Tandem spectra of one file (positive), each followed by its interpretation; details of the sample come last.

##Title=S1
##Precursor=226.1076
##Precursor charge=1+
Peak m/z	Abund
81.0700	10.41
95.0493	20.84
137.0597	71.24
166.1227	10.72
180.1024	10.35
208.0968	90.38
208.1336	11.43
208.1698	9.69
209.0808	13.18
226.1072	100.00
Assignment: Ion C11H16NO4+, likely [M+H]+ of C11H15NO4; structure open. Confidence 0.86. Retention time: 3.2 min.
Peak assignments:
- 81.0700: C6H9+
- 95.0493: C6H7O+
- 137.0597: C8H9O2+ (C3H7NO2 lost)
- 180.1024: C10H14NO2+ (CH2O2 lost)
- 208.0968: C11H14NO3+ (H2O lost)
- 209.0808: C11H13O4+ (NH3 lost)
- 226.1072: C11H16NO4+ precursor

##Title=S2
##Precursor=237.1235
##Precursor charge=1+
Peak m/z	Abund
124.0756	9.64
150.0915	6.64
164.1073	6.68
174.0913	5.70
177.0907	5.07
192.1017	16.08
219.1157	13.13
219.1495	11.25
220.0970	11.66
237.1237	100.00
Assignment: The ion is C12H17N2O3+. Confidence 0.99. Retention time: 3.2 min.
Peak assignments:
- 124.0756: C7H10NO+
- 150.0915: C9H12NO+ (C3H5NO2 lost)
- 164.1073: C10H14NO+ (C2H3NO2 lost)
- 174.0913: C11H12NO+ (CH5NO2 lost)
- 177.0907: C11H13O2+ (CH4N2O lost)
- 192.1017: C11H14NO2+ (CH3NO lost)
- 220.0970: C12H14NO3+ (NH3 lost)
- 237.1237: C12H17N2O3+ precursor

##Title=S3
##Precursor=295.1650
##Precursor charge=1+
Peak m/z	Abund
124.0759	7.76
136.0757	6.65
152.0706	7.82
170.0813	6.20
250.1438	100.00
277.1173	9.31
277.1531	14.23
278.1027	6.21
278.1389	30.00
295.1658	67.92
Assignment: The ion is C15H23N2O4+. Confidence 0.99. Retention time: 3.3 min.
Peak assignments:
- 124.0759: C7H10NO+
- 136.0757: C8H10NO+
- 152.0706: C8H10NO2+
- 170.0813: C8H12NO3+
- 250.1438: C14H20NO3+ (CH3NO lost)
- 278.1389: C15H20NO4+ (NH3 lost)
- 295.1658: C15H23N2O4+ precursor

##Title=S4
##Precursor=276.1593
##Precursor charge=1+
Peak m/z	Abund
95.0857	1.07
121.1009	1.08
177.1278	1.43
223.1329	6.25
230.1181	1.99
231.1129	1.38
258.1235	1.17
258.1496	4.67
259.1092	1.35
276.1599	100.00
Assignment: Ion C16H22NO3+, likely [M+H]+ of C16H21NO3; structure open. Confidence 0.71. Retention time: 3.3 min.
Peak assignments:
- 95.0857: C7H11+
- 121.1009: C9H13+
- 177.1278: C12H17O+ (C4H5NO2 lost)
- 223.1329: C13H19O3+ (C3H3N lost)
- 230.1181: C14H16NO2+ (C2H6O lost)
- 258.1496: C16H20NO2+ (H2O lost)
- 276.1599: C16H22NO3+ precursor
Structure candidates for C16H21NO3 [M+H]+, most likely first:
- 18% Annotine, CC12CC34C5CCCN3CC=CC4(O)C1CC5OC2=O
- 6% CC(=C1C(=O)CCC12CCCCC2)N1C(=O)CCC1=O
- 76% something else

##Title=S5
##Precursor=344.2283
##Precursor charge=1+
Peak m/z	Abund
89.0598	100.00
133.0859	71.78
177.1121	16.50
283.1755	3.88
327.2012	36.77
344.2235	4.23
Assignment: Best structure, with high confidence: heptaethylene glycol, OCCOCCOCCOCCOCCOCCOCCO (C14H30O8, [M+NH4]+). Likely class: Organooxygen compounds. Confidence 0.96. Retention time: 3.3 min.
Peak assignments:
- 89.0598: C4H9O2+ (*CCOCCO)
- 133.0859: C6H13O3+ (*CCOCCOCCO)
- 177.1121: C8H17O4+ (*CCOCCOCCOCCO)
- 327.2012: C14H31O8+ (NH3 lost)
Structure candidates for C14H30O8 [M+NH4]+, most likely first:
- 96% heptaethylene glycol, OCCOCCOCCOCCOCCOCCOCCO
- 4% something else

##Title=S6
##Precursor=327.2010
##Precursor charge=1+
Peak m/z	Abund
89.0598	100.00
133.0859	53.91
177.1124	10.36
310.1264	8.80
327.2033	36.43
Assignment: The ion is C14H31O8+. Confidence 1.00. Retention time: 3.3 min.
Peak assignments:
- 89.0598: C4H9O2+
- 133.0859: C6H13O3+
- 177.1124: C8H17O4+
- 327.2033: C14H31O8+ precursor

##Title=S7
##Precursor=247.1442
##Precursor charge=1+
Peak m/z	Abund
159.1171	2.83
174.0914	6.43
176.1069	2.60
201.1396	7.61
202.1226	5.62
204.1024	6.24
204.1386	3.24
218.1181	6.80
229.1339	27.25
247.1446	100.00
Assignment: The ion is C14H19N2O2+. Confidence 0.99. Retention time: 3.3 min.
Peak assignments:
- 159.1171: C12H15+ (C2H4N2O2 lost)
- 174.0914: C11H12NO+ (C3H7NO lost)
- 176.1069: C11H14NO+ (C3H5NO lost)
- 202.1226: C13H16NO+ (CH3NO lost)
- 204.1024: C12H14NO2+ (C2H5N lost)
- 204.1386: C13H18NO+ (HNCO lost)
- 218.1181: C13H16NO2+ (CH3N lost)
- 229.1339: C14H17N2O+ (H2O lost)
- 247.1446: C14H19N2O2+ precursor

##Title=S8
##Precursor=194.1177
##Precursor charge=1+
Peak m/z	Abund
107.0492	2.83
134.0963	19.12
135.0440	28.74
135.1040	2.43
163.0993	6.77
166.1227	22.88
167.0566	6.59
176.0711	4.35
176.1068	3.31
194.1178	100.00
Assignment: The ion is C11H16NO2+. Confidence 1.00. Retention time: 3.3 min.
Peak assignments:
- 107.0492: C7H7O+ (C4H9NO lost)
- 134.0963: C9H12N+ (C2H4O2 lost)
- 135.0440: C8H7O2+ (C3H9N lost)
- 163.0993: C10H13NO+•
- 166.1227: C10H16NO+ (CO lost)
- 176.1068: C11H14NO+ (H2O lost)
- 194.1178: C11H16NO2+ precursor

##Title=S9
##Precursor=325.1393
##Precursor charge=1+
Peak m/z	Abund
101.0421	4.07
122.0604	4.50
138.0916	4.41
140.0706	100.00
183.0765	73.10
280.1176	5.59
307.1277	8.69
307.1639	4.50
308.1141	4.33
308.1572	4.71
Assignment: Ion C15H21N2O6+, likely [M+H]+ of C15H20N2O6; structure open. Confidence 0.84. Retention time: 3.4 min.
Peak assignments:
- 122.0604: C7H8NO+
- 138.0916: C8H12NO+
- 140.0706: C7H10NO2+
- 183.0765: C8H11N2O3+
- 280.1176: C14H18NO5+ (CH3NO lost)
- 307.1277: C15H19N2O5+ (H2O lost)

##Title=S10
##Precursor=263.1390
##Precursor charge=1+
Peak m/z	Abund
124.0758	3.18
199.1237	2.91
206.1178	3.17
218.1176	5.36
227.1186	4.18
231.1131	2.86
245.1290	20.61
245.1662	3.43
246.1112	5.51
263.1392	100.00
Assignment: The ion is C14H19N2O3+. Confidence 0.99. Retention time: 3.4 min.
Peak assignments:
- 124.0758: C7H10NO+
- 199.1237: C13H15N2+ (CH2O2 + H2O lost)
- 206.1178: C12H16NO2+ (C2H3NO lost)
- 218.1176: C13H16NO2+ (CH3NO lost)
- 227.1186: C14H15N2O+ (2 H2O lost)
- 231.1131: C13H15N2O2+ (CH4O lost)
- 245.1290: C14H17N2O2+ (H2O lost)
- 263.1392: C14H19N2O3+ precursor

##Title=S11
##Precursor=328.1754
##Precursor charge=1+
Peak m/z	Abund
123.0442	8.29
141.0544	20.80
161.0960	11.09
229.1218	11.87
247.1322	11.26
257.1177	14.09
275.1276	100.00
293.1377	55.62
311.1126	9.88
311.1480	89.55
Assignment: Ion C16H26NO6+, likely [M+NH4]+ of C16H22O6; structure open. Confidence 1.00. Retention time: 3.4 min.
Peak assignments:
- 123.0442: C7H7O2+
- 141.0544: C7H9O3+
- 161.0960: C11H13O+
- 229.1218: C15H17O2+ (CH9NO4 lost)
- 247.1322: C15H19O3+ (CH7NO3 lost)
- 257.1177: C16H17O3+ (H9NO3 lost)
- 275.1276: C16H19O4+ (2 H2O + NH3 lost)
- 293.1377: C16H21O5+ (H2O + NH3 lost)
- 311.1480: C16H23O6+ (NH3 lost)

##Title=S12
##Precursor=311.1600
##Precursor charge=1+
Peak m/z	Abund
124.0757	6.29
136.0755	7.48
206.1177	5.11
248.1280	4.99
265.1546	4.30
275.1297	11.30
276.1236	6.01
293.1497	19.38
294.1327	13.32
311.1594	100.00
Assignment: The ion is C15H23N2O5+. Confidence 0.98. Retention time: 3.4 min.
Peak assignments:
- 124.0757: C7H10NO+
- 136.0755: C8H10NO+
- 206.1177: C12H16NO2+
- 248.1280: C14H18NO3+ (CH5NO2 lost)
- 265.1546: C14H21N2O3+ (CH2O2 lost)
- 276.1236: C15H18NO4+ (H2O + NH3 lost)
- 293.1497: C15H21N2O4+ (H2O lost)
- 294.1327: C15H20NO5+ (NH3 lost)
- 311.1594: C15H23N2O5+ precursor

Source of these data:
Source given for the study: environmental samples
Instrument: Q Exactive
Sample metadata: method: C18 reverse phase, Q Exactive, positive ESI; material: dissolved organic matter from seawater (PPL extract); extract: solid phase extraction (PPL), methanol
Data set: Lab ETNP 2017 and 2018
